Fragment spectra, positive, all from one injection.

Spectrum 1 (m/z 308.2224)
(308.2226, 999) "precursor"|(290.2121, 157) "C18H28NO2+ loss of H2O"|(262.2173, 35) "C17H28NO+ loss of CH2O2"|(291.2151, 31)|(179.1322, 31)|(136.0760, 21) "C8H10NO+"|(192.1382, 19) "C12H18NO+"|(122.0594, 13) "C7H8NO+"|(123.0654, 12)|(180.1385, 9)|(178.1229, 8) "C11H16NO+"|(150.0924, 7)|(206.1575, 6)|(190.1251, 6)|(162.0931, 6)|(263.2186, 5)
Assignment: Likely formula C18H29NO3 ([M+H]+, ion C18H30NO3+). Class: Pyridines and derivatives. Elutes at 213 s.

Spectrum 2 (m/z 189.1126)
(189.1123, 999) "precursor"|(125.0956, 477) "C8H13O+ loss of CH2O2 + H2O"|(171.1019, 337) "C9H15O3+ loss of H2O"|(97.1008, 271) "C7H13+ loss of C2H4O4"|(83.0855, 142) "C6H11+"|(107.0847, 105) "C8H11+ loss of CH6O4"|(143.1066, 72) "C8H15O2+ loss of CH2O2"|(83.0487, 35)|(79.0544, 26)|(172.1057, 21)|(135.0777, 20)|(172.0687, 19)|(147.0400, 18)|(143.0850, 16)|(139.9844, 15)|(153.0836, 15)|(178.0745, 14)|(124.9675, 13)
Assignment: Azelaic acid, C9H16O4, [M+H]+, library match (level 2). SMILES O=C(O)CCCCCCCC(=O)O. (Fatty Acyls). Elutes at 175 s.

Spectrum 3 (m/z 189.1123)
(189.1125, 999) "precursor"|(125.0958, 584) "C8H13O+ loss of CH2O2 + H2O"|(171.1020, 312) "C9H15O3+ loss of H2O"|(97.1017, 299) "C7H13+ loss of C2H4O4"|(83.0856, 99) "C6H11+"|(107.0831, 81)|(153.0921, 80)|(143.1047, 60)|(81.0704, 52)|(101.0581, 36)|(108.0891, 35)|(135.0775, 32)|(98.1030, 20)|(177.0618, 19)|(79.0537, 18)|(178.0734, 18)|(172.1025, 15)|(93.0712, 14)
Assignment: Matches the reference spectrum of Azelaic acid. Formula C9H16O4, ion [M+H]+, structure O=C(O)CCCCCCCC(=O)O. Shorthand FA 9:1;O2. Belongs to Fatty Acyls. Elutes at 177 s.

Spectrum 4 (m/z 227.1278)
(227.1271, 999) "precursor"|(135.1176, 352) "C10H15+ loss of C2H4O4"|(163.1120, 279) "C11H15O+ loss of CH2O2 + H2O"|(209.1164, 115) "C12H17O3+ loss of H2O"|(181.1222, 114) "C11H17O2+ loss of CH2O2"|(136.1217, 73)|(95.0858, 69) "C7H11+"|(93.0698, 60) "C7H9+"|(81.0695, 55) "C6H9+"|(145.1026, 54)|(121.0631, 51)|(107.0845, 44)|(121.1042, 37)|(79.0536, 33) "C6H7+"|(107.0528, 29)|(164.1107, 28)|(181.0884, 28)|(149.0574, 26)
Assignment: Likely formula C12H18O4 ([M+H]+, ion C12H19O4+). Elutes at 211 s.

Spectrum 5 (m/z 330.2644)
(149.0600, 999) "C9H9O2+"|(295.1918, 299)|(330.2637, 228) "precursor"|(130.1226, 200) "C7H16NO+"|(209.1158, 174)|(144.1411, 95)|(295.2280, 77) "C18H31O3+ loss of H2O + NH3"|(181.1225, 65) "C11H17O2+"|(312.2458, 64)|(277.1837, 62)|(216.1582, 60)|(296.1937, 60)|(185.0865, 48)|(116.0979, 43)|(149.0235, 40)|(282.0814, 37)|(148.9554, 36)|(150.0630, 36)
Assignment: The ion is C18H36NO4+. Elutes at 222 s.

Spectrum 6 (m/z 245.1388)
(245.1385, 999) "precursor"|(189.1128, 232) "C9H17O4+ loss of C3H4O"|(227.1277, 201) "C12H19O4+ loss of H2O"|(125.0954, 200) "C8H13O+"|(97.1010, 118) "C7H13+"|(171.1009, 83) "C9H15O3+ loss of C3H6O2"|(83.0853, 50) "C6H11+"|(107.0851, 35) "C8H11+"|(228.1299, 28)|(143.1080, 27)|(190.1161, 27)|(135.0811, 18) "C9H11O+"|(126.1000, 17)|(153.0909, 16) "C9H13O2+ loss of C3H8O3"|(172.1044, 10)|(93.0700, 10) "C7H9+"|(98.1063, 8)|(79.0520, 8)
Assignment: The ion is C12H21O5+. Elutes at 170 s.

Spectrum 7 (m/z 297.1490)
(133.0649, 999) "C9H9O+"|(107.0489, 638) "C7H7O+"|(211.0766, 156)|(105.0698, 137) "C8H9+"|(126.0555, 107)|(191.1078, 101)|(279.1395, 88)|(232.2189, 86)|(261.2076, 83)|(284.0721, 81)|(295.1881, 79)|(297.1478, 79) "precursor"|(281.1331, 75)|(93.0577, 73)|(99.0454, 73)|(279.1878, 73)|(79.9654, 71)|(83.0473, 71)
Assignment: The ion is C19H21O3+. Elutes at 183 s.

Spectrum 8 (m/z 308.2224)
(308.2224, 999) "precursor"|(290.2122, 212) "C18H28NO2+ loss of H2O"|(179.1311, 50) "C11H17NO+•"|(291.2146, 38)|(192.1383, 28) "C12H18NO+"|(262.2151, 25)|(136.0752, 21) "C8H10NO+"|(122.0591, 18)|(123.0665, 14)|(263.2183, 8)|(206.1519, 8)|(137.0830, 8)|(107.0490, 6)|(234.1823, 5)|(180.1321, 5)|(171.0976, 5)
Assignment: Likely formula C18H29NO3 ([M+H]+, ion C18H30NO3+). Class: Pyridines and derivatives. Elutes at 212 s.

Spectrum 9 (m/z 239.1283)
(163.0757, 999) "C10H11O2+ loss of C3H8O2"|(105.0333, 376) "C7H5O+"|(164.0791, 107)|(106.0377, 38)
Assignment: Likely formula C13H18O4 ([M+H]+, ion C13H19O4+). Class: Benzene and substituted derivatives. Elutes at 227 s.
Candidates for C13H18O4 [M+H]+, with the chance of each: 1-(2-hydroxypropoxy)propan-2-yl benzoate, CC(O)COCC(C)OC(=O)c1ccccc1, p=0.30; 3-(3-hydroxypropoxy)propyl benzoate, O=C(OCCCOCCCO)c1ccccc1, p=0.12; 2-(2-hydroxypropoxy)propyl benzoate, CC(O)COC(C)COC(=O)c1ccccc1, p=0.06; 1-(1-hydroxypropan-2-yloxy)propan-2-yl benzoate, CC(CO)OCC(C)OC(=O)c1ccccc1, p=0.06; 2-(1-hydroxypropan-2-yloxy)propyl benzoate, CC(CO)OC(C)COC(=O)c1ccccc1, p=0.03; none of these, p=0.43

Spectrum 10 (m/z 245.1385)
(245.1377, 999) "precursor"|(125.0957, 466) "C8H13O+"|(97.1014, 205) "C7H13+"|(189.1118, 149) "C9H17O4+ loss of C3H4O"|(227.1271, 97) "C12H19O4+ loss of H2O"|(83.0862, 86) "C6H11+"|(190.1204, 71)|(143.1067, 60) "C8H15O2+"|(126.0987, 58)|(171.1024, 58) "C9H15O3+ loss of C3H6O2"|(213.1660, 52)|(211.1337, 51)|(153.0849, 50)|(192.0494, 43)|(221.0637, 39)|(91.0525, 37)|(237.1369, 37)|(88.0578, 36)
Assignment: The ion is C12H21O5+. Elutes at 164 s.

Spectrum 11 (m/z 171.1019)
(125.0966, 999) "C8H13O+ loss of CH2O2"|(97.1017, 691) "C7H13+ loss of C2H2O3"|(83.0849, 350) "C6H11+ loss of C3H4O3"|(81.0709, 121) "C6H9+ loss of C3H6O3"|(107.0848, 96) "C8H11+ loss of CH2O2 + H2O"|(153.0901, 87) "C9H13O2+ loss of H2O"|(171.0991, 56)|(135.0793, 46)|(143.1035, 41)|(93.0725, 34)|(130.0669, 27)|(101.0943, 24)|(169.0647, 21)|(160.0718, 21)|(98.1031, 20)|(108.0873, 20)
Assignment: The ion is C9H15O3+. Elutes at 177 s.

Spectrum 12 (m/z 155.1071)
(155.1070, 999) "precursor"|(95.0862, 435) "C7H11+ loss of C2H4O2"|(109.1011, 297) "C8H13+ loss of CH2O2"|(85.0287, 159) "C4H5O2+ loss of C5H10"|(137.0959, 122) "C9H13O+ loss of H2O"|(96.0888, 120)|(127.1139, 74)|(138.1009, 65)|(113.9644, 61)|(93.0499, 58)|(95.0513, 58)|(85.0589, 43)|(99.0813, 43) "C6H11O+ loss of C3H4O"|(113.0548, 42)|(145.0606, 42)|(93.0631, 38)|(119.0704, 35)|(131.9754, 35)
Assignment: The ion is C9H15O2+. Elutes at 214 s.
Candidates for C9H14O2 [M+H]+, with the chance of each: 2-(2-methylpropyl)-2,5-dihydropyran-6-one, CC(C)CC1C=CCC(=O)O1, p=0.14; 5-pentyl-3H-furan-2-one, CCCCCC1=CCC(=O)O1, p=0.10; 4-pentyl-3H-furan-2-one, CCCCCC1=COC(=O)C1, p=0.04; 5-methyl-1-oxaspiro[3.5]nonan-2-one, CC1CCCCC12CC(=O)O2, p=0.04; none of these, p=0.68

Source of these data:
Sample origin: Homo sapiens
Acquired on: maXis
Study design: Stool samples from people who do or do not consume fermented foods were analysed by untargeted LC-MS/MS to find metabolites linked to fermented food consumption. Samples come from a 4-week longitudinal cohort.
Sample metadata: material: feces
Study: Danone fermentation study
Keywords: fecal, fermentation, fermented foods
Accession: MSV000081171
